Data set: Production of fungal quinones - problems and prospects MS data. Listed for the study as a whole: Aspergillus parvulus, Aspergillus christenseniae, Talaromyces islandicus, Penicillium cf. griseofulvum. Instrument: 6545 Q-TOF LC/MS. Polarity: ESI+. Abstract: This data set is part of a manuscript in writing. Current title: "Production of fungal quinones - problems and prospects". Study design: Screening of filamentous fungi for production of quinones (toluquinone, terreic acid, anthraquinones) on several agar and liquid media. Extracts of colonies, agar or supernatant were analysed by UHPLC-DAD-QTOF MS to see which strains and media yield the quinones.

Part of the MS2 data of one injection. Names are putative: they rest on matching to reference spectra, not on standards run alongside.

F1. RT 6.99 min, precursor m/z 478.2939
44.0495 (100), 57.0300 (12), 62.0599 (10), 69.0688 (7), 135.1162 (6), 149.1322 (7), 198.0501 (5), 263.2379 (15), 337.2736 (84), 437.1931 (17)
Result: [M+H]+ of LPE 18:2, C23H44NO7P (rule-based lipid annotation). The chain is known only by its carbons and double bonds.
Assigned peaks: 44.0495 C2H6N+ | 62.0599 C2H8NO+ | 69.0688 C5H9+ | 135.1162 C10H15+ | 149.1322 C11H17+ | 337.2736 C21H37O3+

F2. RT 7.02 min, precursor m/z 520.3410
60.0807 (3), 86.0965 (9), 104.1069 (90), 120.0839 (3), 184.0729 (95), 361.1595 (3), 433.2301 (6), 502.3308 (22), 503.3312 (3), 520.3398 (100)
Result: [M+H]+ of LPC 18:2, C26H50NO7P (rule-based lipid annotation).
Assigned peaks: 86.0965 C5H12N+ | 104.1069 C5H14NO+ | 184.0729 C5H15NO4P+ | 520.3398 precursor

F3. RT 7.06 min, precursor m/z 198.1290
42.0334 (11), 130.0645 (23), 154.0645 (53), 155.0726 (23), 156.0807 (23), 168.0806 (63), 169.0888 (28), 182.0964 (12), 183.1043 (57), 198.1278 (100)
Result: Ion formula C14H16N+; adduct and structure open.
Assigned peaks: 42.0334 C2H4N+ | 130.0645 C9H8N+ loss of C5H8 | 154.0645 C11H8N+ loss of C3H8 | 155.0726 C11H9N+• | 156.0807 C11H10N+ loss of C3H6 | 168.0806 C12H10N+ loss of C2H6 | 169.0888 C12H11N+• | 182.0964 C13H12N+ loss of CH4 | 183.1043 C13H13N+• | 198.1278 precursor

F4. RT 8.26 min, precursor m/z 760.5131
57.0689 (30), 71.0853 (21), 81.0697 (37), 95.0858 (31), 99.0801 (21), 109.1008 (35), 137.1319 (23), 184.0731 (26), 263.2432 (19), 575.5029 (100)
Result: [M+H]+ of PS 34:2, C40H74NO10P (rule-based lipid annotation).
Assigned peaks: 57.0689 C4H9+ | 71.0853 C5H11+ | 81.0697 C6H9+ | 95.0858 C7H11+ | 99.0801 C6H11O+ | 109.1008 C8H13+ | 137.1319 C10H17+ | 575.5029 C37H67O4+

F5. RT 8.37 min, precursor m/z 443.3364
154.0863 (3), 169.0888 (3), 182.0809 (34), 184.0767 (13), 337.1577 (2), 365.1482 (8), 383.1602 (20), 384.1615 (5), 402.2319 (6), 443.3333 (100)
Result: Unassigned.

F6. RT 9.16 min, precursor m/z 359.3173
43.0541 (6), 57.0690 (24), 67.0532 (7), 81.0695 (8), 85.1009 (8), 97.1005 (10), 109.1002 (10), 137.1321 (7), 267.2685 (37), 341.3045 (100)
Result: [M+H]+ of C21H42O4. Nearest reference: MG 18:0; the fit is partial. The spectrum gives chain length, not branching or attachment site.
Assigned peaks: 57.0690 C4H9+ | 67.0532 C5H7+ | 81.0695 C6H9+ | 85.1009 C6H13+ | 97.1005 C7H13+ | 109.1002 C8H13+ | 137.1321 C10H17+ | 267.2685 C18H35O+ loss of C3H8O3 | 341.3045 C21H41O3+ loss of H2O

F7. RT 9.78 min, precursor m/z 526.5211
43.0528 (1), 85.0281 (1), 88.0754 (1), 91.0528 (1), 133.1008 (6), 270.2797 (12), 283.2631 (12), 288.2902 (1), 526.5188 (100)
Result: Tentative composition C33H68NO3+.
Ranked candidates for C33H67NO3 [M+H]+: CCCCCCCCCCCCCCCC(=O)OCCN(CCO)CCCCCCCCCCCCC (in silico) (13%) | other (87%)
Assigned peaks: 85.0281 C4H5O2+ | 88.0754 C4H10NO+ | 133.1008 C10H13+ | 270.2797 C17H36NO+ | 283.2631 C18H35O2+ | 288.2902 C17H38NO2+ | 526.5188 precursor

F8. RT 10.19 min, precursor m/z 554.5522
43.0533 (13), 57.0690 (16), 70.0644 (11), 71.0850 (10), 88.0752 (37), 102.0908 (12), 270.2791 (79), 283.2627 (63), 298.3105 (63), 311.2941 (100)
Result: Ion formula C35H72NO3+; adduct and structure open.
Assigned peaks: 43.0533 C3H7+ | 57.0690 C4H9+ | 71.0850 C5H11+ | 270.2791 C17H36NO+ | 283.2627 C18H35O2+ | 298.3105 C19H40NO+ | 311.2941 C20H39O2+

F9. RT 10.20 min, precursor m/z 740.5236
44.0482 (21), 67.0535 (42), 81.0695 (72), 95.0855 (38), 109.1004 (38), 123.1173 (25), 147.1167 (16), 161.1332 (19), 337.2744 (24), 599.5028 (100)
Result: Level 3: PE 36:4 | C41H74NO8P | [M+H]+.
Assigned peaks: 67.0535 C5H7+ | 81.0695 C6H9+ | 95.0855 C7H11+ | 109.1004 C8H13+ | 123.1173 C9H15+ | 147.1167 C11H15+ | 599.5028 C39H67O4+

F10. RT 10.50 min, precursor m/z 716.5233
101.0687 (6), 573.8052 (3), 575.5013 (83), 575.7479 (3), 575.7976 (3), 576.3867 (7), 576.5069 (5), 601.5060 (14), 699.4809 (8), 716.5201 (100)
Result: Fragments are those of a phosphatidylethanolamine. Mass fits PE 34:2, C39H74NO8P, as [M+H]+.
Assigned peaks: 575.5013 C37H67O4+ | 601.5060 C38H67NO4+• | 716.5201 precursor

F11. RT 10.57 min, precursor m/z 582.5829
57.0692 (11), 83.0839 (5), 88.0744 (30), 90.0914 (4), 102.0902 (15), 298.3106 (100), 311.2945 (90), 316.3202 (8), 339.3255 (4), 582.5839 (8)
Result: Ion formula C37H76NO3+; adduct and structure open.
Assigned peaks: 57.0692 C4H9+ | 298.3106 C19H40NO+ | 311.2945 C20H39O2+ | 316.3202 C19H42NO2+ | 339.3255 C22H43O2+ | 582.5839 precursor

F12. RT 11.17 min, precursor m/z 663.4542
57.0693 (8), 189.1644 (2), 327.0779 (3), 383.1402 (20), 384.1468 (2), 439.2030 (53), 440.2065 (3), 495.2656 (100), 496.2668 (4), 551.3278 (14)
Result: No confident match or formula.

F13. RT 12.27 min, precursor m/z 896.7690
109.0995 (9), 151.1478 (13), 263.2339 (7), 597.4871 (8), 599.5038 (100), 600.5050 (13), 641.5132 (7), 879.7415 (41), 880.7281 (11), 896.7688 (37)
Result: Level 3: TG 54:6 | C57H98O6 | [M+NH4]+.
Assigned peaks: 151.1478 C11H19+ | 597.4871 C39H65O4+ | 599.5038 C39H67O4+ | 641.5132 C41H69O5+ | 879.7415 C57H99O6+ loss of NH3 | 896.7688 precursor

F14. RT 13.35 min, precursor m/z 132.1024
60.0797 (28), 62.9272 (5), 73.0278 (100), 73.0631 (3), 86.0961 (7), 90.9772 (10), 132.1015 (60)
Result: Ion formula C6H14NO2+; adduct and structure open.
Ranked candidates for C6H14NO2 [M]+: 2-formyloxyethyl(trimethyl)azanium, C[N+](C)(C)CCOC=O (46%) | other (54%)
Assigned peaks: 60.0797 C3H10N+ loss of C3H4O2 | 73.0278 C3H5O2+ loss of C3H9N | 86.0961 C5H12N+ loss of CH2O2 | 132.1015 precursor
